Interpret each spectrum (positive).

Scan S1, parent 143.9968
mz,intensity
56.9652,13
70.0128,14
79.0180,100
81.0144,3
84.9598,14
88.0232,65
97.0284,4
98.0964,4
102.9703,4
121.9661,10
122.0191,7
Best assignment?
No annotation. Eluted at 5.3 min.

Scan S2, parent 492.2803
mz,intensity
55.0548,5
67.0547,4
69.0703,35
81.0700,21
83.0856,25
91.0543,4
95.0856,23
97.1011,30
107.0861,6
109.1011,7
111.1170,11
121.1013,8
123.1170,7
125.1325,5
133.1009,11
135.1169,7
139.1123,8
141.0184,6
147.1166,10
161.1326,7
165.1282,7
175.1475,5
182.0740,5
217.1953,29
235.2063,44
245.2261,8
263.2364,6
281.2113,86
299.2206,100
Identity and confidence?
C23H42NO10+; most likely C23H38O10 as [M+NH4]+. No structure assigned. Eluted at 5.3 min.
Fragment ions: 299.2206 C17H31O4+ (C6H11NO6 lost); 281.2113 C17H29O3+; 263.2364 C18H31O+; 245.2261 C18H29+; 235.2063 C16H27O+; 217.1953 C16H25+; 175.1475 C13H19+; 165.1282 C11H17O+; 161.1326 C12H17+; 147.1166 C11H15+; 141.0184 C6H5O4+; 139.1123 C9H15O+; 135.1169 C10H15+; 133.1009 C10H13+; 125.1325 C9H17+; 123.1170 C9H15+; 121.1013 C9H13+; 111.1170 C8H15+; 109.1011 C8H13+; 107.0861 C8H11+; 97.1011 C7H13+; 95.0856 C7H11+; 91.0543 C7H7+; 83.0856 C6H11+; 81.0700 C6H9+; 69.0703 C5H9+; 67.0547 C5H7+; 55.0548 C4H7+

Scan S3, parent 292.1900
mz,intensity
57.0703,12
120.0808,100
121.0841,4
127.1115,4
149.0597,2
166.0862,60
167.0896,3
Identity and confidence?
[M+H]+, C17H25NO3, CCCCCCCC(=O)NC(Cc1ccccc1)C(=O)O, Phe-C8:0 [level 2]. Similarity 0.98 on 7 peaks. Eluted at 5.3 min.
Fragment ions: 166.0862 C9H12NO2+ (*NC(Cc1ccccc1)C(=O)O); 149.0597 C9H9O2+ (*C(Cc1ccccc1)C(=O)O); 127.1115 C8H15O+ (*C(=O)CCCCCCC); 120.0808 C8H10N+ phenylalanine immonium; 57.0703 C4H9+ (*CCCC)

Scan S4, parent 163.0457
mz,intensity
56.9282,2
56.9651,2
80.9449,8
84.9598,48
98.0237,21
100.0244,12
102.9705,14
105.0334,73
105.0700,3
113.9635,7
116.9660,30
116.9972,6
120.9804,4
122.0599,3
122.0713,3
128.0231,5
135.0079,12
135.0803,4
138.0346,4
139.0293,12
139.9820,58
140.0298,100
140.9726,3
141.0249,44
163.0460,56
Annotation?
Not annotated. Eluted at 5.3 min.

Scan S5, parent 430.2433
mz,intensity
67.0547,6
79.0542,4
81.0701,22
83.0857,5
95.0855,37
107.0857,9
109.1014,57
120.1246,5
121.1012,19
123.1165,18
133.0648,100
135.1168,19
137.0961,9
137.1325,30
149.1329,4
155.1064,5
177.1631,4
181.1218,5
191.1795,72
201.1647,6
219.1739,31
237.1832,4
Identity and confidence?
C21H36NO8+; most likely C21H32O8 as [M+NH4]+. No structure assigned. Eluted at 5.4 min.
Ranked candidates for C21H32O8 [M+NH4]+: CC(C)=CCCC(C)=CCCC(C)=CC(=O)OC1OC(C(=O)O)C(O)C(O)C1O (in silico) 0.16; none of these 0.84
Fragment ions: 219.1739 C15H23O+; 201.1647 C15H21+; 191.1795 C14H23+; 181.1218 C11H17O2+; 177.1631 C13H21+; 155.1064 C9H15O2+; 149.1329 C11H17+; 137.1325 C10H17+; 137.0961 C9H13O+; 135.1168 C10H15+; 133.0648 C9H9O+; 123.1165 C9H15+; 121.1012 C9H13+; 109.1014 C8H13+; 107.0857 C8H11+; 95.0855 C7H11+; 83.0857 C6H11+; 81.0701 C6H9+; 79.0542 C6H7+; 67.0547 C5H7+

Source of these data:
Organism or sample type: Homo sapiens
Acquired on: Q Exactive
Sample metadata: material: urine; method: C18 RP-UHPLC, positive mode, Q Exactive
Data set: IIN - Seed Urine Data
Tags: Urine, Diabetes, Human
